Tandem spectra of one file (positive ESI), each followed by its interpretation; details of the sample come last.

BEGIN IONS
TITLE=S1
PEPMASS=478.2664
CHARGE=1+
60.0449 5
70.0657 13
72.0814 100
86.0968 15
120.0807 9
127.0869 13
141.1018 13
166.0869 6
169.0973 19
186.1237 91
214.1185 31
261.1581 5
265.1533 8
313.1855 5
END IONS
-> Likely formula C23H35N5O6 ([M+H]+, ion C23H36N5O6+). Likely class: Polypeptides. Estimated probability 1.00. Retention 4.7 min.
Annotated peaks: 214.1185 C9H16N3O3+; 186.1237 C8H16N3O2+; 169.0973 C8H13N2O2+; 166.0869 C9H12NO2+; 141.1018 C7H13N2O+; 127.0869 C6H11N2O+; 120.0807 C8H10N+; 86.0968 C5H12N+; 72.0814 C4H10N+; 70.0657 C4H8N+; 60.0449 C2H6NO+
Structure candidates for C23H35N5O6 [M+H]+, most likely first: CC(C)C(NC(=O)C(N)CC(N)=O)C(=O)NC(C(=O)NC(Cc1ccccc1)C(=O)O)C(C)C (in silico) (17%); none of these (83%)

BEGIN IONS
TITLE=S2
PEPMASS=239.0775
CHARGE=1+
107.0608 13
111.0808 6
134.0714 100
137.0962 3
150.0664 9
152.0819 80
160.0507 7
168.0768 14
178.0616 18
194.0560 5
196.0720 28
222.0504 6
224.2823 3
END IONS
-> Likely formula C9H10N4O4 ([M+H]+, ion C9H11N4O4+). Estimated probability 0.89. Retention 4.7 min.
Annotated peaks: 196.0720 C8H10N3O3+; 194.0560 C8H8N3O3+; 178.0616 C8H8N3O2+; 168.0768 C7H10N3O2+; 160.0507 C8H6N3O+; 152.0819 C7H10N3O+; 150.0664 C7H8N3O+; 134.0714 C7H8N3+; 111.0808 C7H11O+; 107.0608 C6H7N2+

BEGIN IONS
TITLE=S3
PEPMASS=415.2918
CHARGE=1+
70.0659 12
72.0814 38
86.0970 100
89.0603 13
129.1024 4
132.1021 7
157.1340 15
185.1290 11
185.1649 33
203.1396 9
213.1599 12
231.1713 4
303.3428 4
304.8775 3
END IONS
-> Likely formula C20H38N4O5 ([M+H]+, ion C20H39N4O5+). Likely class: Polypeptides. Estimated probability 0.97. Retention 4.7 min.
Annotated peaks: 213.1599 C11H21N2O2+; 203.1396 C9H19N2O3+; 185.1649 C10H21N2O+; 185.1290 C9H17N2O2+; 157.1340 C8H17N2O+; 132.1021 C6H14NO2+; 86.0970 C5H12N+; 72.0814 C4H10N+; 70.0659 C4H8N+

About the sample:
Organism or sample type: Fischerella muscicola PCC 7414
Mass spectrometer: Q Exactive HF
Sample metadata: setting: shaking flask culture; extract: solid phase extraction; material: culture supernatant
Data set: Non-targeted metabolomics with extracts of 20 cyanobacterial strains - contribution to microbeMASST
Tags: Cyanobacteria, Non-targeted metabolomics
